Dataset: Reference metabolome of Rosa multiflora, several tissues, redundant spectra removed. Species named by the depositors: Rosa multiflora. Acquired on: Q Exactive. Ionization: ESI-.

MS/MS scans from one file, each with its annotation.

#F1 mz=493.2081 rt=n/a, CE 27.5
59.0138 7 C2H3O2-
61.9884 9
71.0138 5 C3H3O2-
75.0087 4 C2H3O3-
85.0295 3
89.0245 3
133.0296 33 C8H5O2-
135.0300 8 C4H7O5-
135.0453 16 C8H7O2-
145.0294 3
161.0244 100 C9H5O3-
162.0279 3
165.0403 5 C5H9O6-
165.1284 8 C11H17O-
167.0712 3
177.0407 3
179.0351 12 C9H7O4-
183.1390 30 C11H19O2-
227.1288 17 C12H19O4-
313.1290 9 C15H21O7-
345.1553 10 C16H25O8-
493.2068 85 precursor
Result: Likely formula C25H34O10 ([M-H]-, ion C25H33O10-). Likely class: Cinnamic acids and derivatives. Confidence 0.94.

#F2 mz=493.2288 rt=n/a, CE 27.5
59.0138 48 C2H3O2-
61.9883 5
71.0138 28 C3H3O2-
75.0087 10 C2H3O3-
85.0295 8 C4H5O2-
89.0244 27 C3H5O3-
101.0244 17 C4H5O3-
113.0245 9 C5H5O3-
119.0351 7 C4H7O4-
133.0294 9 C8H5O2-
135.0300 11 C4H7O5-
161.0244 33 C9H5O3-
165.0406 9 C5H9O6-
165.1285 12 C11H17O-
183.1389 43 C11H19O2-
195.1389 15 C12H19O2-
213.1496 5 C12H21O3-
227.1289 19 C12H19O4-
345.1555 10 C16H25O8-
375.2024 100 C18H31O8-
376.2067 5
493.2308 72 precursor
Result: Composition C22H37O12-; not identified further. Confidence 0.95.

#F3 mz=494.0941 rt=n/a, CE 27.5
61.9883 100
227.0347 5 C13H7O4-
255.0297 8
284.0325 10 C15H8O6-•
285.0400 9 C15H9O6-
431.0980 18
Result: Level 4: C21H20NO13-.

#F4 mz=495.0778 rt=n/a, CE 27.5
59.0138 3
61.9882 2
71.0138 3
85.0294 4
93.0346 10 C6H5O-
107.0138 5
111.0452 2 C6H7O2-
125.0245 43 C6H5O3-
137.0243 3 C7H5O3-
155.0346 3 C7H7O4-
169.0142 100 C7H5O5-
170.0178 3
173.0454 20 C7H9O5-
191.0560 39 C7H11O6-
271.1087 5
325.0564 9 C14H13O9-
343.0667 74 C14H15O10-
344.0694 3
495.0734 10 precursor
Result: Level 3: C21H20O14 | [M-H]- | 3,4-di-O-galloylquinic acid or isomer | O=C(OC1CC(O)(C(=O)O)CC(O)C1OC(=O)c1cc(O)c(O)c(O)c1)c1cc(O)c(O)c(O)c1. Belongs to Organic oxygen compounds > Organooxygen compounds.

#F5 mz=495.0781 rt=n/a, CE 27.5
59.0137 3
61.9882 2
71.0138 2
85.0297 4
93.0346 10 C6H5O-
107.0140 6
111.0452 3 C6H7O2-
125.0244 49 C6H5O3-
137.0243 4 C7H5O3-
155.0349 2 C7H7O4-
169.0141 100 C7H5O5-
170.0178 4
173.0453 24 C7H9O5-
191.0560 41 C7H11O6-
271.1079 7
325.0565 8 C14H13O9-
343.0666 77 C14H15O10-
344.0710 4
495.0731 12 precursor
Result: Level 3: C21H20O14 | [M-H]- | 3,4-di-O-galloylquinic acid or isomer | O=C(OC1CC(O)(C(=O)O)CC(O)C1OC(=O)c1cc(O)c(O)c(O)c1)c1cc(O)c(O)c(O)c1. Belongs to Organooxygen compounds.

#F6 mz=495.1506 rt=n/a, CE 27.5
71.0138 3 C3H3O2-
85.0293 1 C4H5O2-
95.0138 2 C5H3O2-
97.0293 1 C5H5O2-
107.0138 7
111.0088 2 C5H3O3-
121.0296 3
123.0088 10
124.0164 1
125.0245 36 C6H5O3-
135.0448 2
139.0037 4
140.0114 3
151.0036 6
166.0634 14
167.0702 1
168.0058 3
169.0142 48 C7H5O5-
170.0175 1
181.0871 5 C10H13O3-
313.0562 10 C13H13O9-
495.1506 100 precursor
Result: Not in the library, but it fragments like Eucalmaidin B (CC(C)(O)C1CC=C(C(=O)OCC2OC(Oc3c(O)cc(C(=O)O)cc3O)C(O)C(O)C2O)CC1) offset by -2.0157 = -H2. Ion C23H27O12-, neutral C23H28O12. The link is tentative.

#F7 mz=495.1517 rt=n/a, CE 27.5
59.0138 4 C2H3O2-
71.0138 5 C3H3O2-
85.0294 2 C4H5O2-
89.0243 2 C3H5O3-
101.0245 3 C4H5O3-
107.0139 6
111.0087 2 C5H3O3-
121.0296 3
123.0089 10
125.0245 40 C6H5O3-
135.0452 5
139.0039 5
140.0116 4
151.0039 8
161.0243 3
166.0635 15
168.0060 3
169.0142 51 C7H5O5-
170.0173 2
181.0869 6 C10H13O3-
313.0565 13 C13H13O9-
495.1510 100 precursor
Result: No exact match. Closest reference: Eucalmaidin B, CC(C)(O)C1CC=C(C(=O)OCC2OC(Oc3c(O)cc(C(=O)O)cc3O)C(O)C(O)C2O)CC1 ([M-H]- 497.1664), shifted by -2.0157 (-H2). So [M-H]- of C23H28O12. The scaffold is a hypothesis.

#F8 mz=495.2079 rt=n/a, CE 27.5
59.0138 20 C2H3O2-
60.9930 14 CHO3-
71.0138 12 C3H3O2-
73.0293 6 C3H5O2-
75.0086 8 C2H3O3-
85.0293 9 C4H5O2-
88.9881 100 C2HO4-
89.0244 52 C3H5O3-
109.0292 7 C6H5O2-
121.0292 10 C7H5O2-
125.0247 27 C6H5O3-
135.0298 8 C4H7O5-
135.0452 12 C8H7O2-
161.0243 29 C9H5O3-
163.0402 7 C9H7O3-
169.0141 36 C7H5O5-
191.0558 7 C7H11O6-
211.0245 9 C9H7O6-
271.0460 10 C11H11O8-
271.1083 25
459.1525 19
495.2075 11 precursor
Result: Composition C21H35O13-; not identified further. Confidence 0.90.

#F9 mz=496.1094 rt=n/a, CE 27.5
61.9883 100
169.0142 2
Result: Precursor ion composition C21H22NO13-; no structure assigned.

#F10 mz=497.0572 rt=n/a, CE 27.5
135.0458 13 C8H7O2-
145.0296 17 C9H5O2-
161.0241 17 C9H5O3-
163.0399 15 C9H7O3-
173.0248 16
189.0192 14
190.0268 14 C10H6O4-•
191.0350 44 C10H7O4-
201.0187 15
217.0138 26
219.0302 21 C11H7O5-
229.0137 20
235.0243 12 C11H7O6-
245.0086 22
247.0245 100 C12H7O6-
273.0041 58
291.0136 12
298.9830 28
300.9991 22
333.0252 15 C15H9O9-
453.0671 21 C19H17O13- (loss of CO2)
479.0471 33 C20H15O14- (loss of H2O)
Result: Composition C20H17O15-; not identified further. Confidence 1.00.

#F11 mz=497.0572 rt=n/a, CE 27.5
135.0454 20 C8H7O2-
145.0296 16 C9H5O2-
161.0243 17 C9H5O3-
163.0401 13 C9H7O3-
173.0241 17
179.0349 18 C9H7O4-
189.0194 20
190.0270 14 C10H6O4-•
191.0349 43 C10H7O4-
201.0188 17
217.0139 23
219.0293 19 C11H7O5-
229.0142 19
245.0091 26
247.0246 100 C12H7O6-
273.0038 52
291.0144 12 C13H7O8-
298.9830 27
300.9995 17
451.0517 12 C19H15O13- (loss of CH2O2)
453.0676 21 C19H17O13- (loss of CO2)
479.0469 31 C20H15O14- (loss of H2O)
Result: Composition C20H17O15-; not identified further. Confidence 1.00.

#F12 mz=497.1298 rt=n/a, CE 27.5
93.0346 11 C6H5O-
111.0452 5 C6H7O2-
125.0246 3
133.0294 5 C8H5O2-
134.0373 3
135.0453 100 C8H7O2-
136.0483 3
137.0244 6 C7H5O3-
155.0350 3
161.0244 24 C9H5O3-
169.0141 2
179.0349 88 C9H7O4-
180.0383 2
335.0770 88 C16H15O8-
336.0793 5
497.1297 7 precursor
Result: Likely formula C22H26O13 ([M-H]-, ion C22H25O13-). Confidence 0.99.

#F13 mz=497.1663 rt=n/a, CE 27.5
59.0138 4 C2H3O2-
71.0137 4 C3H3O2-
79.0189 2 C5H3O-
95.0140 3 C5H3O2-
107.0139 8
123.0088 24
125.0244 28 C6H5O3-
127.0764 5 C7H11O2-
137.0606 3 C8H9O2-
139.0038 7
139.1129 3 C9H15O-
140.0116 2
141.0196 3 C6H5O4-
151.0036 15
155.0710 2 C8H11O3-
168.0065 3
169.0142 50 C7H5O5-
183.1027 3 C10H15O3-
211.0244 8 C9H7O6-
225.1129 2 C12H17O4-
313.0567 4 C13H13O9-
497.1663 100 precursor
Result: Likely formula C23H30O12 ([M-H]-, ion C23H29O12-). Confidence 1.00.

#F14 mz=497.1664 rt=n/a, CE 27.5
59.0136 1
61.9883 42
69.0344 3 C4H5O-
83.0137 1
95.0141 1
97.0294 2 C5H5O2-
107.0136 3
109.0292 2
123.0088 8
124.0166 24 C6H4O3-•
125.0245 60 C6H5O3-
135.0447 1
137.0241 2
149.9958 30
151.0037 5
153.0192 2 C7H5O4-
168.0063 59 C7H4O5-•
169.0141 18 C7H5O5-
179.0361 1
272.0650 2
313.0572 1
497.1659 100 precursor
Result: Composition C23H29O12-; not identified further. Confidence 1.00.

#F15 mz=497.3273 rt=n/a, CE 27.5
54.9350 1
59.0138 20 C2H3O2-
61.0728 1
70.0291 6
74.0813 1
179.8347 2
269.2497 2 C17H33O2-
294.0880 1
421.3125 4 C29H41O2- (loss of C2H4O3)
479.3181 9 C31H43O4- (loss of H2O)
497.3273 100 precursor
Result: Composition C31H45O5-; not identified further. Confidence 0.98.

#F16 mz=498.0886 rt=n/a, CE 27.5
61.9883 98
65.0032 13 C4HO-
70.0980 4
70.1019 4
71.0140 4
83.0142 5 C4H3O2-
107.0139 20
123.0453 5 C7H7O2-
125.0246 17 C6H5O3-
133.0299 4
135.0453 4 C8H7O2-
150.0324 11 C8H6O3-•
151.0036 100
151.0399 18 C8H7O3-
152.0116 9
161.0240 5 C9H5O3-
169.0138 4
178.9986 14
285.0402 57 C15H9O6-
303.0507 22 C15H11O7-
435.0929 69
436.0963 7
Result: Precursor ion composition C20H20NO14-; no structure assigned.

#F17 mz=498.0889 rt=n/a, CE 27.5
59.0137 10 C2H3O2-
61.9883 79
67.0187 4 C4H3O-
71.0138 7 C3H3O2-
85.0294 6 C4H5O2-
95.0139 6 C5H3O2-
107.0136 8
121.0294 24 C7H5O2-
123.0087 20
125.0246 26 C6H5O3-
135.0451 23 C8H7O2-
139.0035 15
151.0034 19
153.0193 18 C7H5O4-
161.0241 4
169.0140 47 C7H5O5-
191.0563 9 C7H11O6-
211.0246 8 C9H7O6-
313.0591 4
315.0719 9 C13H15O9-
435.0931 100
436.0940 8
Result: Precursor ion composition C20H20NO14-; no structure assigned.

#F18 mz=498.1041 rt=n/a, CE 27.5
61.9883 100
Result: Precursor ion composition C24H20NO11-; no structure assigned.

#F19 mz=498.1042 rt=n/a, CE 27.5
61.9883 100
134.0376 6
175.0403 2
176.0476 3
177.0193 4
189.0193 6
191.0713 4 C11H11O3-
193.0508 7 C10H9O4-
217.0141 5
235.0611 11 C12H11O5-
341.0666 16 C18H13O7-
435.1082 16
Result: Formula only (level 4): ion C24H20NO11-; adduct uncertain.

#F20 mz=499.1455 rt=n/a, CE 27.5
60.9930 3
67.0189 10 C4H3O-
69.0344 3
71.0137 4 C3H3O2-
85.0295 4 C4H5O2-
87.0088 13 C3H3O3-
93.0346 70 C6H5O-
99.0087 2
111.0452 9 C6H7O2-
119.0503 27 C8H7O-
129.0192 3
145.0293 2
155.0350 2
163.0400 20 C9H7O3-
173.0454 19 C7H9O5-
191.0560 81 C7H11O6-
192.0591 2
337.0934 12 C16H17O8-
499.1455 100 precursor
Result: Likely formula C22H28O13 ([M-H]-, ion C22H27O13-). Confidence 1.00.

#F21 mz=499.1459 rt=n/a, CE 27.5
60.9931 4 CHO3-
67.0189 13 C4H3O-
69.0345 4
71.0138 5 C3H3O2-
81.0346 2
83.0501 2
87.0088 18 C3H3O3-
93.0346 100 C6H5O-
111.0452 12 C6H7O2-
119.0503 23 C8H7O-
129.0197 2
155.0350 3
163.0402 13 C9H7O3-
173.0455 54 C7H9O5-
191.0562 17 C7H11O6-
337.0855 6
499.1457 75 precursor
Result: Likely formula C22H28O13 ([M-H]-, ion C22H27O13-). Confidence 0.98.

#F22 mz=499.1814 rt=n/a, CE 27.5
59.0137 19 C2H3O2-
71.0138 13 C3H3O2-
89.0244 10 C3H5O3-
121.0296 19 C7H5O2-
125.0246 17 C6H5O3-
134.0374 41 C8H6O2-•
147.0453 9 C9H7O2-
148.0531 32 C9H8O2-•
149.0609 11 C9H9O2-
160.0168 13
163.0764 25 C10H11O2-
168.0064 15 C7H4O5-•
175.0401 16 C10H7O3-
176.0478 21 C10H8O3-•
191.0713 33 C11H11O3-
193.0504 45 C10H9O4-
207.0662 13 C11H11O4-
235.0613 77 C12H11O5-
265.0721 15 C13H13O6-
295.0815 13
323.1349 13 C13H23O9-
499.1820 100 precursor
Result: Composition C23H31O12-; not identified further. Confidence 1.00.

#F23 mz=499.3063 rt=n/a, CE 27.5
59.0137 1 C2H3O2-
71.0502 9 C4H7O-
85.0659 1 C5H9O-
97.0661 1
219.1385 1 C14H19O2-
237.1500 1
279.2126 1
377.2861 4 C27H37O-
378.2887 1
393.3177 2 C28H41O-
395.2935 1
407.2992 1
409.3130 1
425.3093 2
437.3061 24 C29H41O3- (loss of CH2O3)
438.3110 2
455.2555 1
455.3166 20 C29H43O4- (loss of CO2)
456.3225 1
481.2957 16 C30H41O5- (loss of H2O)
482.3001 2
499.3066 100 precursor
Result: Likely formula C30H44O6 ([M-H]-, ion C30H43O6-). Confidence 0.99.

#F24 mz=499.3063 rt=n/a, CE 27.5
59.0137 1 C2H3O2-
71.0502 9 C4H7O-
85.0659 1 C5H9O-
97.0661 1
219.1385 1 C14H19O2-
237.1500 1
279.2126 1
377.2861 4 C27H37O-
378.2887 1
393.3177 2 C28H41O-
395.2935 1
407.2992 1
409.3130 1
425.3093 2
437.3061 24 C29H41O3- (loss of CH2O3)
438.3110 2
455.2555 1
455.3166 20 C29H43O4- (loss of CO2)
456.3225 1
481.2957 16 C30H41O5- (loss of H2O)
482.3001 2
499.3066 100 precursor
Result: Likely formula C30H44O6 ([M-H]-, ion C30H43O6-). Confidence 0.99.

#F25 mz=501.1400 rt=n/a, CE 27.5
59.0136 3
61.9883 4
75.0086 3
119.0502 100 C8H7O-
120.0537 3
125.0247 3
132.0217 8
134.0375 8
135.0300 8 C4H7O5-
145.0296 5 C9H5O2-
160.0166 30
161.0244 5 C9H5O3-
163.0400 84 C9H7O3-
164.0434 3
169.0145 3
175.0398 30 C10H7O3-
177.0186 3
193.0504 11 C10H9O4-
307.0833 3
323.0770 5 C15H15O8-
337.0928 26 C16H17O8-
501.1339 14
Result: Composition C25H25O11-; not identified further. Confidence 1.00.
